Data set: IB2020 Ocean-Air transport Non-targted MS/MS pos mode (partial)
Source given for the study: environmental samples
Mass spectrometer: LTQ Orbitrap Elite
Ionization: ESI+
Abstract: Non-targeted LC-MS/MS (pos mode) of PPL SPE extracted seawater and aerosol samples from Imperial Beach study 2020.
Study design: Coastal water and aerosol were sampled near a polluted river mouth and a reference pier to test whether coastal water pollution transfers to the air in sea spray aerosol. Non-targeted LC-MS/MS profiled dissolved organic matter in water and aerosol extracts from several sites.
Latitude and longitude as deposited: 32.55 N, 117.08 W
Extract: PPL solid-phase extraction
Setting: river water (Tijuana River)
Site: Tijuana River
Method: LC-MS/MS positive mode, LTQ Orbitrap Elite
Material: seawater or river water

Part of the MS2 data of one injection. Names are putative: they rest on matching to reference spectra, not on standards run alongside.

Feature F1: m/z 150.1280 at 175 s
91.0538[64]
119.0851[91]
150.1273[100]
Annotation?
Ion formula C10H16N+; adduct and structure open. Class: Benzene and substituted derivatives. Confidence 1.00.
Peak formulas, by exact mass: 150.1273 = C10H16N+ (precursor); 119.0851 = C9H11+ loss of CH5N; 91.0538 = C7H7+ loss of C3H9N

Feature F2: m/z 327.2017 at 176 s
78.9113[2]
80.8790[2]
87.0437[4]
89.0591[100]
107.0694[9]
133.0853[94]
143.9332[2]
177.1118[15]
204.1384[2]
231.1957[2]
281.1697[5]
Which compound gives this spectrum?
heptaethylene glycol, OCCOCCOCCOCCOCCOCCOCCO or a close isomer (C14H30O8, [M+H]+). Class: Organooxygen compounds. Confidence 0.93.
Peak formulas, by exact mass: 177.1118 = C8H17O4+; 133.0853 = C6H13O3+; 107.0694 = C4H11O3+; 89.0591 = C4H9O2+
Structure candidates for C14H30O8 [M+H]+, most likely first: heptaethylene glycol, OCCOCCOCCOCCOCCOCCOCCO: 48%; none of these: 52%

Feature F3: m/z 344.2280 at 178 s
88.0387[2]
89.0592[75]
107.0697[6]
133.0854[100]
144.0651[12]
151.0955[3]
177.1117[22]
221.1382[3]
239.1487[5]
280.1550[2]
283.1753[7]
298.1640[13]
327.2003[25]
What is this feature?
heptaethylene glycol, OCCOCCOCCOCCOCCOCCOCCO; C14H30O8, [M+NH4]+. No standard was run. Class: Organooxygen compounds. Confidence 0.94.
Peak formulas, by exact mass: 327.2003 = C14H31O8+ loss of NH3; 239.1487 = C10H23O6+; 177.1117 = C8H17O4+; 133.0854 = C6H13O3+; 107.0697 = C4H11O3+; 89.0592 = C4H9O2+
Structure candidates for C14H30O8 [M+NH4]+, most likely first: heptaethylene glycol, OCCOCCOCCOCCOCCOCCOCCO: 94%; none of these: 6%

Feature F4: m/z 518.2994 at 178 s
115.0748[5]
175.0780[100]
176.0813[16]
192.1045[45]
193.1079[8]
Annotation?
Unknown.

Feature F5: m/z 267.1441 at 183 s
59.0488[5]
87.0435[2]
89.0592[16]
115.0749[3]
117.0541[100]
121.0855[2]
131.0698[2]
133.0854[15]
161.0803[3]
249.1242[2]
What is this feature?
Ion formula C11H23O7+; adduct and structure open. Class: Carboxylic acids and derivatives. Confidence 1.00.
Peak formulas, by exact mass: 133.0854 = C6H13O3+; 117.0541 = C5H9O3+; 89.0592 = C4H9O2+; 59.0488 = C3H7O+

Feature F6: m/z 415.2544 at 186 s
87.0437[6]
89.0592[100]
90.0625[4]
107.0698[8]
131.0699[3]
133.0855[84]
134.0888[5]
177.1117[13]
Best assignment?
C18H38O10, [M+H]+: Nonaethylene glycol or an isomer (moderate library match). C(COCCOCCOCCOCCOCCOCCOCCO)OCCO.
Peak formulas, by exact mass: 177.1117 = C8H17O4+; 133.0855 = C6H13O3+; 131.0699 = C6H11O3+; 107.0698 = C4H11O3+; 89.0592 = C4H9O2+; 87.0437 = C4H7O2+

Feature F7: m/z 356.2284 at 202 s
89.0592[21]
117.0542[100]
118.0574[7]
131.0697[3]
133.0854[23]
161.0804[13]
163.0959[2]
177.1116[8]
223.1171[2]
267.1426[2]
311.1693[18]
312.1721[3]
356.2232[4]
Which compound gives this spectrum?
Ion C15H34NO8+, likely [M+NH4]+ of C15H30O8; structure open. Confidence 0.96.
Peak formulas, by exact mass: 356.2232 = C15H34NO8+ (precursor); 311.1693 = C13H27O8+ loss of C2H7N; 177.1116 = C8H17O4+; 161.0804 = C7H13O4+; 133.0854 = C6H13O3+; 117.0542 = C5H9O3+; 89.0592 = C4H9O2+
Structure candidates for C15H30O8 [M+NH4]+, most likely first: CCOCCOCCOCCOCCOCCOCC(=O)OC: 30%; CCOC(=O)CCOCCOCCOCCOCCOCCO: 4%; none of these: 66%

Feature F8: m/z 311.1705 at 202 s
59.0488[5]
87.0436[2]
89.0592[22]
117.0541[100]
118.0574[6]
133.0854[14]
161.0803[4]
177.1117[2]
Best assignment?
Ion formula C13H27O8+; adduct and structure open. Confidence 1.00.
Peak formulas, by exact mass: 133.0854 = C6H13O3+; 117.0541 = C5H9O3+; 89.0592 = C4H9O2+; 59.0488 = C3H7O+

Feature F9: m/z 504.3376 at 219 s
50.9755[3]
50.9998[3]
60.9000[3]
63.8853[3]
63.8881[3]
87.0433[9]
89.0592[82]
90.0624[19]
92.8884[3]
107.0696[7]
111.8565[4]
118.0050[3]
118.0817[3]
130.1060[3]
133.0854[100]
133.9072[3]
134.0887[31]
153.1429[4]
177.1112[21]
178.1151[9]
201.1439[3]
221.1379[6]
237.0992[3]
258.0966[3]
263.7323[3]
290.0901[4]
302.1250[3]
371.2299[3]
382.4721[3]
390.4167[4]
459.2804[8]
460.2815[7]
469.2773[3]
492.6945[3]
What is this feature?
Ion C22H50NO11+, likely [M+NH4]+ of C22H46O11; structure open. Confidence 0.95.
Peak formulas, by exact mass: 221.1379 = C10H21O5+; 177.1112 = C8H17O4+; 133.0854 = C6H13O3+; 107.0696 = C4H11O3+; 89.0592 = C4H9O2+; 87.0433 = C4H7O2+
Structure candidates for C22H46O11 [M+NH4]+, most likely first: CCOCCOCCOCCOCCOCCOCCOCCOCCOCCOCCO: 51%; OCCOCCOCCOCCOCCCCOCCOCCOCCOCCOCCO: 9%; none of these: 40%

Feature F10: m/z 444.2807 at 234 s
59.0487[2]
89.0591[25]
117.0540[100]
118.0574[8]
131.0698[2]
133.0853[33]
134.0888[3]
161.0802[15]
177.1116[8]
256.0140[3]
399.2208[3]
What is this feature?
Ion C19H42NO10+, likely [M+NH4]+ of C19H38O10; structure open. Class: Carboxylic acids and derivatives. Confidence 0.95.
Peak formulas, by exact mass: 177.1116 = C8H17O4+; 161.0802 = C7H13O4+; 133.0853 = C6H13O3+; 117.0540 = C5H9O3+; 89.0591 = C4H9O2+
Structure candidates for C19H38O10 [M+NH4]+, most likely first: CCOC(=O)CCOCCOCCOCCOCCOCCOCCOCCO: 30%; CCOCCOCCOCCOCCOCCOCCOCCOCC(=O)OC: 22%; none of these: 48%

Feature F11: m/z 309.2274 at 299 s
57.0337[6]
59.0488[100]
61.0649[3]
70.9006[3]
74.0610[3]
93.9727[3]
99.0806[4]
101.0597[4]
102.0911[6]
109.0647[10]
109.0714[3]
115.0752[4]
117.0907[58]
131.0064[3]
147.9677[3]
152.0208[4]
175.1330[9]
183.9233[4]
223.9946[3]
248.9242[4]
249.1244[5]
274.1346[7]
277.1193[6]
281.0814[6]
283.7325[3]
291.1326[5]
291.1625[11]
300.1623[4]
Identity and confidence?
Ion C15H33O6+, likely [M+H]+ of C15H32O6; structure open. Class: Organooxygen compounds. Confidence 0.95.
Peak formulas, by exact mass: 175.1330 = C9H19O3+; 117.0907 = C6H13O2+; 109.0647 = C7H9O+; 59.0488 = C3H7O+; 57.0337 = C3H5O+
Structure candidates for C15H32O6 [M+H]+, most likely first: PPG (5), CC(O)COC(C)COC(C)COC(C)COC(C)CO: 30%; CC(O)COCC(C)OC(C)COCC(C)OC(C)CO: 4%; CC(O)COC(C)COCC(C)OCC(C)OCC(C)O: 4%; none of these: 62%

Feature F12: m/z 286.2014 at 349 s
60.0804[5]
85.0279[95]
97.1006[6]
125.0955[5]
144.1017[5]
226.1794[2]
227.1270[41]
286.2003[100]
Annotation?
Ion formula C15H28NO4+; adduct and structure open. Class: Fatty Acyls. Confidence 1.00.
Peak formulas, by exact mass: 286.2003 = C15H28NO4+ (precursor); 227.1270 = C12H19O4+ loss of C3H9N; 144.1017 = C7H14NO2+; 125.0955 = C8H13O+; 97.1006 = C7H13+; 85.0279 = C4H5O2+; 60.0804 = C3H10N+

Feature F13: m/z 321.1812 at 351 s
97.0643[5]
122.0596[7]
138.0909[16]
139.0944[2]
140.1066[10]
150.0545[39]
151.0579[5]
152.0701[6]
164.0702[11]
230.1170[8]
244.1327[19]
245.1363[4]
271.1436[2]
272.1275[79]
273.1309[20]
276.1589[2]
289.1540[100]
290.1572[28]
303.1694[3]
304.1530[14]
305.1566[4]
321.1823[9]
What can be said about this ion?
Ion C17H25N2O4+, likely [M+H]+ of C17H24N2O4; structure open. Confidence 0.86.
Peak formulas, by exact mass: 321.1823 = C17H25N2O4+ (precursor); 304.1530 = C17H22NO4+ loss of NH3; 289.1540 = C16H21N2O3+ loss of CH4O; 272.1275 = C16H18NO3+ loss of CH7NO; 244.1327 = C15H18NO2+ loss of C2H7NO2; 230.1170 = C14H16NO2+ loss of C3H9NO2; 164.0702 = C9H10NO2+; 152.0701 = C8H10NO2+; 150.0545 = C8H8NO2+; 140.1066 = C8H14NO+; 138.0909 = C8H12NO+; 122.0596 = C7H8NO+; 97.0643 = C6H9O+

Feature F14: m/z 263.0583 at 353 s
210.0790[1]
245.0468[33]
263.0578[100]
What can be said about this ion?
Clonixin, Cc1c(Cl)cccc1Nc1ncccc1C(=O)O; C13H11ClN2O2, [M+H]+. No standard was run. Confidence 0.94.
Peak formulas, by exact mass: 263.0578 = C13H12ClN2O2+ (precursor); 245.0468 = C13H10ClN2O+ loss of H2O
Structure candidates for C13H11ClN2O2 [M+H]+, most likely first: Clonixin, Cc1c(Cl)cccc1Nc1ncccc1C(=O)O: 94%; none of these: 6%

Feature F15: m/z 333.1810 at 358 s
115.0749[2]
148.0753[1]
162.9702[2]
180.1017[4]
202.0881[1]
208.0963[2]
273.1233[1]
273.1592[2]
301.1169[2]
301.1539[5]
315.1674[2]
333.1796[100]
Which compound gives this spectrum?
Ion formula C18H25N2O4+; adduct and structure open. Confidence 0.98.
Peak formulas, by exact mass: 333.1796 = C18H25N2O4+ (precursor); 301.1539 = C17H21N2O3+ loss of CH4O; 273.1592 = C16H21N2O2+ loss of C2H4O2; 273.1233 = C15H17N2O3+ loss of C3H8O; 208.0963 = C11H14NO3+; 180.1017 = C10H14NO2+; 148.0753 = C9H10NO+; 115.0749 = C6H11O2+

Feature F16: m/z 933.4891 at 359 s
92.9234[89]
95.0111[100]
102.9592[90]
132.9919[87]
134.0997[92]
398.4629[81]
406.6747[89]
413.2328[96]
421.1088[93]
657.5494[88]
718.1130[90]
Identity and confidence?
Not annotated.

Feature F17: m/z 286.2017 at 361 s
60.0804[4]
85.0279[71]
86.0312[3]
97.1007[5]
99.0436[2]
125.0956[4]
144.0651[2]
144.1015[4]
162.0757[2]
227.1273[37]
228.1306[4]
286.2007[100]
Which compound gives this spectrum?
Ion formula C15H28NO4+; adduct and structure open. Class: Fatty Acyls. Confidence 1.00.
Peak formulas, by exact mass: 286.2007 = C15H28NO4+ (precursor); 227.1273 = C12H19O4+ loss of C3H9N; 144.1015 = C7H14NO2+; 125.0956 = C8H13O+; 97.1007 = C7H13+; 85.0279 = C4H5O2+; 60.0804 = C3H10N+

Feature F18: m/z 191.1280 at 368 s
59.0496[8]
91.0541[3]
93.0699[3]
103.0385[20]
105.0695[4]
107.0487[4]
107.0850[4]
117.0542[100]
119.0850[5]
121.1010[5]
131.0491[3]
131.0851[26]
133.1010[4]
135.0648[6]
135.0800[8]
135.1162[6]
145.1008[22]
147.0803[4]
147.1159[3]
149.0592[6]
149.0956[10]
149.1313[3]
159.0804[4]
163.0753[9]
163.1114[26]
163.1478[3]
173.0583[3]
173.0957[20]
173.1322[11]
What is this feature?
Ion C9H19O4+, likely [M+H]+ of C9H18O4; structure open. Confidence 0.90.
Peak formulas, by exact mass: 135.0648 = C5H11O4+ loss of C4H8; 119.0850 = C9H11+ loss of H8O4; 117.0542 = C5H9O3+ loss of C4H10O; 107.0850 = C8H11+ loss of CH8O4; 107.0487 = C7H7O+ loss of C2H12O3; 105.0695 = C8H9+ loss of CH10O4; 103.0385 = C4H7O3+ loss of C5H12O; 59.0496 = C3H7O+
